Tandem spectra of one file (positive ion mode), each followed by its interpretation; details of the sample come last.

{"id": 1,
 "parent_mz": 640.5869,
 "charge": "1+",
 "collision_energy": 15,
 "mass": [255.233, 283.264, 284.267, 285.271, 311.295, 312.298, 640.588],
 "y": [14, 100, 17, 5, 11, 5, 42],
 "ann": ["C16H31O2+", "C18H35O2+", "", "", "C20H39O2+", "", "precursor"]}
Tentative composition C39H78NO5+. Elutes at 9.5 min.

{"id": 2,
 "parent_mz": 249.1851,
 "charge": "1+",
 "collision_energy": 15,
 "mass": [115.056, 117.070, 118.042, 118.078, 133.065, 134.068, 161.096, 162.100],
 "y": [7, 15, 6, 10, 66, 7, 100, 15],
 "ann": ["C9H7+", "C9H9+", "", "", "C9H9O+", "", "C11H13O+ (C5H12O lost)", ""]}
Ion formula C16H25O2+; adduct and structure open. Class: Organooxygen compounds. Elutes at 10.1 min.

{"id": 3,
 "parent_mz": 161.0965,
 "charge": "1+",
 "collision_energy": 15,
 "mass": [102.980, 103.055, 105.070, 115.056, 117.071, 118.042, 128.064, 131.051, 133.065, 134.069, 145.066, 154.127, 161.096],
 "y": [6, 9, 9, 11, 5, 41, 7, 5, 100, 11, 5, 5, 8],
 "ann": ["", "C8H7+ (C3H6O lost)", "C8H9+ (C3H4O lost)", "C9H7+ (C2H6O lost)", "C9H9+ (C2H4O lost)", "", "", "", "C9H9O+ (C2H4 lost)", "", "C10H9O+ (CH4 lost)", "", "precursor"]}
Tentative composition C11H13O+. Elutes at 10.1 min.

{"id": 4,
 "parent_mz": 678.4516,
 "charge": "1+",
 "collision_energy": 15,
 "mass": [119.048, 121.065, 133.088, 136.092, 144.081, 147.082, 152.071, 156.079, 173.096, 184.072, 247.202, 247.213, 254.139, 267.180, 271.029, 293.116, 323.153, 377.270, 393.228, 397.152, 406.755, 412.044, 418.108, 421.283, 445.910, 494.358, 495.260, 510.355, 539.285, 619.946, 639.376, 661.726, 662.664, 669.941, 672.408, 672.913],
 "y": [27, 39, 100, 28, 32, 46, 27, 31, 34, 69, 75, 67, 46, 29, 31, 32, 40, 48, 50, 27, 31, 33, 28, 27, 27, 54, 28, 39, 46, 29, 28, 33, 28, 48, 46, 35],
 "ann": ["C8H7O+", "C8H9O+", "", "", "C10H10N+", "C10H11O+", "C8H10NO2+", "C4H15NO3P+", "C12H13O+", "C5H15NO4P+", "", "", "C13H20NO4+", "", "", "", "", "C23H37O4+", "", "", "", "", "", "", "", "C25H53NO6P+", "", "", "", "", "", "", "", "", "", ""]}
ether phosphatidylcholine; PC O-30:7; C38H64NO7P; [M+H]+. Elutes at 8.9 min.

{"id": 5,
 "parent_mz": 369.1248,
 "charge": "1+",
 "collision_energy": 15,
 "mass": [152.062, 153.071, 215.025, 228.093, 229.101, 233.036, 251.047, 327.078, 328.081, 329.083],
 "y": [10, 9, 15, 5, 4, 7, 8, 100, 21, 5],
 "ann": ["", "C12H9+", "", "", "C18H13+", "C12H10O3P+", "", "C18H16O4P+ (C3H6 lost)", "", ""]}
C21H22O4P+; most likely C21H21O4P as [M+H]+. No structure assigned. Class: Organic phosphoric acids and derivatives. Elutes at 9.0 min.
Possible structures for C21H21O4P [M+H]+ (probability): 2-Isopropylphenyl diphenyl phosphate, CC(C)c1ccccc1OP(=O)(Oc1ccccc1)Oc1ccccc1 0.30; diphenyl (4-propan-2-ylphenyl) phosphate, CC(C)c1ccc(OP(=O)(Oc2ccccc2)Oc2ccccc2)cc1 0.19; diphenyl (3-propan-2-ylphenyl) phosphate, CC(C)c1cccc(OP(=O)(Oc2ccccc2)Oc2ccccc2)c1 0.03; not listed 0.48

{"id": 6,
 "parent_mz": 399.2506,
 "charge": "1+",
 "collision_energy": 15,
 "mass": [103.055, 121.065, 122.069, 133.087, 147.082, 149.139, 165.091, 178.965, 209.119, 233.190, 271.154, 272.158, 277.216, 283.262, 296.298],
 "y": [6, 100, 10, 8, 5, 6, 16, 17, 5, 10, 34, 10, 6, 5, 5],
 "ann": ["C8H7+", "C8H9O+", "", "C6H13O3+", "C10H11O+", "", "C10H13O2+", "", "C12H17O3+", "C16H25O+", "", "", "", "", ""]}
C18H40O7P+; most likely C18H39O7P as [M+H]+. No structure assigned. Class: Organic phosphoric acids and derivatives. Another ion of the same compound would help confirm this. Elutes at 8.7 min.

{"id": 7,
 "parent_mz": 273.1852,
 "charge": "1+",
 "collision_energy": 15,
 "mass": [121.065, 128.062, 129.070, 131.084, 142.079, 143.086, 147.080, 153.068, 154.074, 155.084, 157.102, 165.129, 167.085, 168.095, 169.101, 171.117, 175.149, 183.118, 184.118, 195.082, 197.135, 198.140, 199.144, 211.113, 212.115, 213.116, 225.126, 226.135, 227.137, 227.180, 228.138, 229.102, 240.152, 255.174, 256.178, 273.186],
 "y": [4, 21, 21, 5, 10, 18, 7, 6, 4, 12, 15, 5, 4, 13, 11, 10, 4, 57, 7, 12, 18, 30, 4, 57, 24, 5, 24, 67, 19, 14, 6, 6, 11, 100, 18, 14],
 "ann": ["C8H9O+", "", "C10H9+", "", "", "C11H11+", "C10H11O+", "", "", "C12H11+", "C12H13+", "", "", "", "C13H13+", "C13H15+", "C13H19+ (C5H6O2 lost)", "C14H15+ (C4H10O2 lost)", "", "", "", "", "", "C15H15O+ (C3H10O lost)", "", "", "C16H17O+ (C2H8O lost)", "", "", "C17H23+ (CH2O2 lost)", "", "", "", "C18H23O+ (H2O lost)", "", "precursor"]}
Ion formula C18H25O2+; adduct and structure open. Elutes at 8.8 min.

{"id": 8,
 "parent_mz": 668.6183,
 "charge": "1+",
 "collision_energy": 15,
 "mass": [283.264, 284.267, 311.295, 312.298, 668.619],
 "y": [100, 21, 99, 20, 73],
 "ann": ["C18H35O2+", "", "C20H39O2+", "", "precursor"]}
Tentative composition C41H82NO5+. Elutes at 9.7 min.

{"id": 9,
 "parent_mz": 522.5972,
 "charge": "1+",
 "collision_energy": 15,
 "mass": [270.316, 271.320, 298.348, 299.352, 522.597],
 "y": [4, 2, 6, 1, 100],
 "ann": ["C18H40N+", "", "C20H44N+", "", "precursor"]}
Ion formula C36H76N+; adduct and structure open. Class: Organonitrogen compounds. Elutes at 9.7 min.

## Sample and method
Acquired on: Waters SYNAPT G2-S
